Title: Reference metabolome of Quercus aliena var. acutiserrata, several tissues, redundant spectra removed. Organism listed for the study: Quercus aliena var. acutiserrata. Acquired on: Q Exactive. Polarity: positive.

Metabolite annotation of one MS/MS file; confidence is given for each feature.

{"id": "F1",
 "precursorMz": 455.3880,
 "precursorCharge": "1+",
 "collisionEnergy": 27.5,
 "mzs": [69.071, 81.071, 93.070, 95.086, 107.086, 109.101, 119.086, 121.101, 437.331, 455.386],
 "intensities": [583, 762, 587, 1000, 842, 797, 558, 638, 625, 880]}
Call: The ion is C31H51O2+. Likely class: Prenol lipids. Confidence 0.96.
Peak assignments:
455.386 = precursor
121.101 = C9H13+
119.086 = C9H11+
109.101 = C8H13+
107.086 = C8H11+
95.086 = C7H11+
93.070 = C7H9+
81.071 = C6H9+
69.071 = C5H9+

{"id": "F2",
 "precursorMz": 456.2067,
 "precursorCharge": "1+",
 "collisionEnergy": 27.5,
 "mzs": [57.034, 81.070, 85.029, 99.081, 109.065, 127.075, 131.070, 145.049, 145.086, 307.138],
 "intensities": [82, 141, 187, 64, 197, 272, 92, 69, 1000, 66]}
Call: Likely formula C18H30O12 ([M+NH4]+, ion C18H34NO12+). Confidence 0.98.
Peak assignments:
307.138 = C13H23O8+
145.086 = C7H13O3+
145.049 = C6H9O4+
131.070 = C6H11O3+
127.075 = C7H11O2+
109.065 = C7H9O+
99.081 = C6H11O+
85.029 = C4H5O2+
81.070 = C6H9+
57.034 = C3H5O+

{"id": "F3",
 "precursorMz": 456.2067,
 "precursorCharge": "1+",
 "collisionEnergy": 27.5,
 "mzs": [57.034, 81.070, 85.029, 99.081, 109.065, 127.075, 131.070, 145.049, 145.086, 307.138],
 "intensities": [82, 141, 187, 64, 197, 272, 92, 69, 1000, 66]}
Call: Likely formula C18H30O12 ([M+NH4]+, ion C18H34NO12+). Confidence 0.98.
Peak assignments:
307.138 = C13H23O8+
145.086 = C7H13O3+
145.049 = C6H9O4+
131.070 = C6H11O3+
127.075 = C7H11O2+
109.065 = C7H9O+
99.081 = C6H11O+
85.029 = C4H5O2+
81.070 = C6H9+
57.034 = C3H5O+

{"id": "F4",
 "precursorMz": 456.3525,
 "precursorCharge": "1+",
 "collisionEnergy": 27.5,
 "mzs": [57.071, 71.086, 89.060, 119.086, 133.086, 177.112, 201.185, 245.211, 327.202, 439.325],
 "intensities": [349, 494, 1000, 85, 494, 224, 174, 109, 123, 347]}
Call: Likely formula C22H46O8 ([M+NH4]+, ion C22H50NO8+). Likely class: Organooxygen compounds. Confidence 0.98.
Candidates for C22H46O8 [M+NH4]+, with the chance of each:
CCCCCCCCOCCOCCOCCOCCOCCOCCOCCO (0.37)
CCCCC(CC)COCCOCCOCCOCCOCCOCCOCCO (0.06)
something else (0.57)
Peak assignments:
439.325 = C22H47O8+
327.202 = C14H31O8+
245.211 = C14H29O3+
201.185 = C12H25O2+
177.112 = C8H17O4+
133.086 = C6H13O3+
119.086 = C9H11+
89.060 = C4H9O2+
71.086 = C5H11+
57.071 = C4H9+

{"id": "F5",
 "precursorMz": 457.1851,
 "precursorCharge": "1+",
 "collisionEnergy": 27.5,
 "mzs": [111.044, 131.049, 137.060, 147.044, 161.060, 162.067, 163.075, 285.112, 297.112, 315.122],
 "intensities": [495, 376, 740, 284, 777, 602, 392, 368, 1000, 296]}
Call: The ion is C25H29O8+. Confidence 0.93.
Peak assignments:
315.122 = C18H19O5+
297.112 = C18H17O4+
285.112 = C17H17O4+
163.075 = C10H11O2+
162.067 = C10H10O2+•
161.060 = C10H9O2+
147.044 = C9H7O2+
137.060 = C8H9O2+
131.049 = C9H7O+
111.044 = C6H7O2+

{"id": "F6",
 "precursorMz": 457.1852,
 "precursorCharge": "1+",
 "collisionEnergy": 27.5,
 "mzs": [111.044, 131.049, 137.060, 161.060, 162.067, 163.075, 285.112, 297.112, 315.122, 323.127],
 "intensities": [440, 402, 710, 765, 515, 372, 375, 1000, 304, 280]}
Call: The ion is C25H29O8+. Confidence 0.93.
Peak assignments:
323.127 = C20H19O4+
315.122 = C18H19O5+
297.112 = C18H17O4+
285.112 = C17H17O4+
163.075 = C10H11O2+
162.067 = C10H10O2+•
161.060 = C10H9O2+
137.060 = C8H9O2+
131.049 = C9H7O+
111.044 = C6H7O2+

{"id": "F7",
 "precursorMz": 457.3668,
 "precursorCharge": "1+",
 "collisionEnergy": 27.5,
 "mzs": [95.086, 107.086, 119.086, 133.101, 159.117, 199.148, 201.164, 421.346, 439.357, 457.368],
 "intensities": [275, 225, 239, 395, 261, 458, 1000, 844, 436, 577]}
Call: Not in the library, but it fragments like Panaxadiol (CC1(C)CCCC(C)(C2CCC3(C)C2C(O)CC2C4(C)CCC(O)C(C)(C)C4CCC23C)O1) offset by -4.0313 = -H4. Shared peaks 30, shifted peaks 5. Ion C30H49O3+, neutral C30H48O3. The link is tentative.
Peak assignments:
457.368 = precursor
439.357 = C30H47O2+
421.346 = C30H45O+
201.164 = C15H21+
199.148 = C15H19+
159.117 = C12H15+
133.101 = C10H13+
119.086 = C9H11+
107.086 = C8H11+
95.086 = C7H11+

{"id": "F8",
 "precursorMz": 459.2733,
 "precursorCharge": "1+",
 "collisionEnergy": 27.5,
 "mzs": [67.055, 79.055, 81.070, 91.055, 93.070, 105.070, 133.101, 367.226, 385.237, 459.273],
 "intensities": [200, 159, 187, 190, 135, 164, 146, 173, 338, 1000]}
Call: The ion is C27H39O6+. Confidence 0.96.
Peak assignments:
459.273 = precursor
385.237 = C24H33O4+
367.226 = C24H31O3+
133.101 = C10H13+
105.070 = C8H9+
93.070 = C7H9+
91.055 = C7H7+
81.070 = C6H9+
79.055 = C6H7+
67.055 = C5H7+

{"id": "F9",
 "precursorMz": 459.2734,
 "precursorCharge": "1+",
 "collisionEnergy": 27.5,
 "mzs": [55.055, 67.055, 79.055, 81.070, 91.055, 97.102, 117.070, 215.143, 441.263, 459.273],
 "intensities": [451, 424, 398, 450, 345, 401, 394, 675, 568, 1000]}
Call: The ion is C27H39O6+. Confidence 0.95.
Peak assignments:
459.273 = precursor
441.263 = C27H37O5+
215.143 = C15H19O+
117.070 = C9H9+
97.102 = C7H13+
91.055 = C7H7+
81.070 = C6H9+
79.055 = C6H7+
67.055 = C5H7+
55.055 = C4H7+

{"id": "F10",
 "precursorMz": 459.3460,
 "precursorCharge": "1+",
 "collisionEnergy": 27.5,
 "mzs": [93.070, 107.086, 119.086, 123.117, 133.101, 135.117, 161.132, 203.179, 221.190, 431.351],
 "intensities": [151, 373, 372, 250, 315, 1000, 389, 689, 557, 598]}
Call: The ion is C29H47O4+. Confidence 0.99.
Peak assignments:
431.351 = C28H47O3+
221.190 = C15H25O+
203.179 = C15H23+
161.132 = C12H17+
135.117 = C10H15+
133.101 = C10H13+
123.117 = C9H15+
119.086 = C9H11+
107.086 = C8H11+
93.070 = C7H9+

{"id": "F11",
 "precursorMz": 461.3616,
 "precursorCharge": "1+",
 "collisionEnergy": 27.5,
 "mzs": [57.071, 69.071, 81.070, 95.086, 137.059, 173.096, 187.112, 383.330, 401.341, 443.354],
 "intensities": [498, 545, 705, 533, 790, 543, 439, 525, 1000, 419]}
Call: The ion is C29H49O4+. Confidence 0.92.
Peak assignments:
443.354 = C29H47O3+
401.341 = C27H45O2+
187.112 = C13H15O+
173.096 = C12H13O+
137.059 = C8H9O2+
95.086 = C7H11+
81.070 = C6H9+
69.071 = C5H9+
57.071 = C4H9+

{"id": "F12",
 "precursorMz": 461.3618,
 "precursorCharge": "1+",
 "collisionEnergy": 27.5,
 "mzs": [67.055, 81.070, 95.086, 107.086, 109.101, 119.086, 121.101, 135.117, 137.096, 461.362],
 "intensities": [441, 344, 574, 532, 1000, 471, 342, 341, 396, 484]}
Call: Level 3: related to the [M+H-H2O]+ ion of Panaxatriol, CC1(C)CCCC(C)(C2CCC3(C)C2C(O)CC2C4(C)CCC(O)C(C)(C)C4C(O)CC23C)O1, with +O -CH2 (+1.9793 Da). (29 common, 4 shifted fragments) That gives C29H49O4+. The link is tentative.
Peak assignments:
461.362 = precursor
137.096 = C9H13O+
135.117 = C10H15+
121.101 = C9H13+
119.086 = C9H11+
109.101 = C8H13+
107.086 = C8H11+
95.086 = C7H11+
81.070 = C6H9+
67.055 = C5H7+

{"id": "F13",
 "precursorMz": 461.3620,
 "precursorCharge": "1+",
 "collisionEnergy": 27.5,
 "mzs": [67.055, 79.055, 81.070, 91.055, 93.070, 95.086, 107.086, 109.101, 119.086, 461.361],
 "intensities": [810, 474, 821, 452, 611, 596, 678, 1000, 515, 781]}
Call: The ion is C29H49O4+. Confidence 0.99.
Peak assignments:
461.361 = precursor
119.086 = C9H11+
109.101 = C8H13+
107.086 = C8H11+
95.086 = C7H11+
93.070 = C7H9+
91.055 = C7H7+
81.070 = C6H9+
79.055 = C6H7+
67.055 = C5H7+

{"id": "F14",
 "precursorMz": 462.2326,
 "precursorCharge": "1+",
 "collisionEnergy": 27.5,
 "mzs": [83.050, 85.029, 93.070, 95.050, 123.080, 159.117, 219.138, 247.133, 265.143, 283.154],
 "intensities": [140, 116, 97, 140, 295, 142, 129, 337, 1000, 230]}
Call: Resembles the [M+NH4]+ spectrum of a known compound (C=CC1(C)CC(O)C2C(C)C(=O)OC2C1C(C)=COC1OC(CO)C(O)C(O)C1O, m/z 446.2385); the precursor differs by +O. 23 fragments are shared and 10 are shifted. Ion C21H36NO10+, neutral C21H32O10. The scaffold is a hypothesis.
Peak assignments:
283.154 = C15H23O5+
265.143 = C15H21O4+
247.133 = C15H19O3+
219.138 = C14H19O2+
159.117 = C12H15+
123.080 = C8H11O+
95.050 = C6H7O+
93.070 = C7H9+
85.029 = C4H5O2+
83.050 = C5H7O+

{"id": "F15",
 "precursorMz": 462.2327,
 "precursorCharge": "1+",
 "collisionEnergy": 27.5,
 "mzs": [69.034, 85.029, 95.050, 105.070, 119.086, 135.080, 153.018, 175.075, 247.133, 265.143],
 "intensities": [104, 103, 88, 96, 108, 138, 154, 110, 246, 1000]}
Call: Likely formula C21H32O10 ([M+NH4]+, ion C21H36NO10+). Likely class: Prenol lipids. Confidence 0.95.
Candidates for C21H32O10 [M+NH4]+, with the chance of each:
dihydrophaseic acid 4-O-glucoside, CC(C=CC1(O)C2(C)COC1(C)CC(OC1OC(CO)C(O)C(O)C1O)C2)=CC(=O)O (0.26)
CC1C2(OC3OC(CO)C(O)C(O)C3O)CC34CC(=O)OC3(CC(O)C4C)C1(C)CO2 (0.05)
something else (0.69)
Peak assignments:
265.143 = C15H21O4+
247.133 = C15H19O3+
175.075 = C11H11O2+
153.018 = C7H5O4+
135.080 = C9H11O+
119.086 = C9H11+
105.070 = C8H9+
95.050 = C6H7O+
85.029 = C4H5O2+
69.034 = C4H5O+

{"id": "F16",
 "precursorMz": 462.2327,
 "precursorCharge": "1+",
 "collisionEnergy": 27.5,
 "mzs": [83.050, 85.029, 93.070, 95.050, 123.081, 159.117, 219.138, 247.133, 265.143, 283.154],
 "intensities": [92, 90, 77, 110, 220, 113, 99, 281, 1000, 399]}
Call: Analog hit: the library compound | C=CC1(C)CC(O)C2C(C)C(=O)OC2C1C(C)=COC1OC(CO)C(O)C(O)C1O | [M+NH4]+ | delta +15.9949 | +O. 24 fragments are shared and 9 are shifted. So [M+NH4]+ of C21H32O10. The scaffold is a hypothesis.
Peak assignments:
283.154 = C15H23O5+
265.143 = C15H21O4+
247.133 = C15H19O3+
219.138 = C14H19O2+
159.117 = C12H15+
123.081 = C8H11O+
95.050 = C6H7O+
93.070 = C7H9+
85.029 = C4H5O2+
83.050 = C5H7O+

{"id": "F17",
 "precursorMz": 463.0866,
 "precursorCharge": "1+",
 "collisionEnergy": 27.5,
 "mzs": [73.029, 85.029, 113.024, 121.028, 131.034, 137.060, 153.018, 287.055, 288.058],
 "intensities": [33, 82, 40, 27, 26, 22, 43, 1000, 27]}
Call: Level 2: Kaempferol 3-glucuronide | C21H18O12 | [M+H]+ | O=C(O)C1OC(Oc2c(-c3ccc(O)cc3)oc3cc(O)cc(O)c3c2=O)C(O)C(O)C1O Isomers are not excluded. Class: Phenylpropanoids and polyketides > Flavonoids.
Peak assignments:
287.055 = C15H11O6+
153.018 = C7H5O4+
131.034 = C5H7O4+
121.028 = C7H5O2+
113.024 = C5H5O3+
85.029 = C4H5O2+
73.029 = C3H5O2+

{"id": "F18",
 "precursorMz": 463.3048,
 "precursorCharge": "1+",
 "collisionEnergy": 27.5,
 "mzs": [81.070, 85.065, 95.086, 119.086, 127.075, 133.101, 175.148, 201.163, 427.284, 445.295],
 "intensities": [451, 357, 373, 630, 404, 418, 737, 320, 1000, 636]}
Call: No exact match. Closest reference: Platicodigenin, CC1(C)CCC2(C(=O)O)C(O)CC3(C)C(=CCC4C5(C)CC(O)C(O)C(CO)(CO)C5CCC43C)C2C1 ([M+H]+ 521.3473), shifted by -58.0419 (-C3H6O). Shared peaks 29, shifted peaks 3. Likely C27H42O6, observed as [M+H]+. The scaffold is a hypothesis.
Peak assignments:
445.295 = C27H41O5+
427.284 = C27H39O4+
175.148 = C13H19+
133.101 = C10H13+
119.086 = C9H11+
95.086 = C7H11+
81.070 = C6H9+

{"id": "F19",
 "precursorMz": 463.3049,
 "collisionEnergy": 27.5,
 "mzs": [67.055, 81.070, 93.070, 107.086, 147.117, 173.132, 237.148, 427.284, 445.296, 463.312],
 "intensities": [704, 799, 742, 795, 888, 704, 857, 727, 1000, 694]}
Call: Unknown.

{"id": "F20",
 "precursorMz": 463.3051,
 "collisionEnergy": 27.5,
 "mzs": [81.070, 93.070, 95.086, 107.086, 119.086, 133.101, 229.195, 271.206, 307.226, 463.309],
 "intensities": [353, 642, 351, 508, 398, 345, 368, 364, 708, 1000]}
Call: Unassigned.
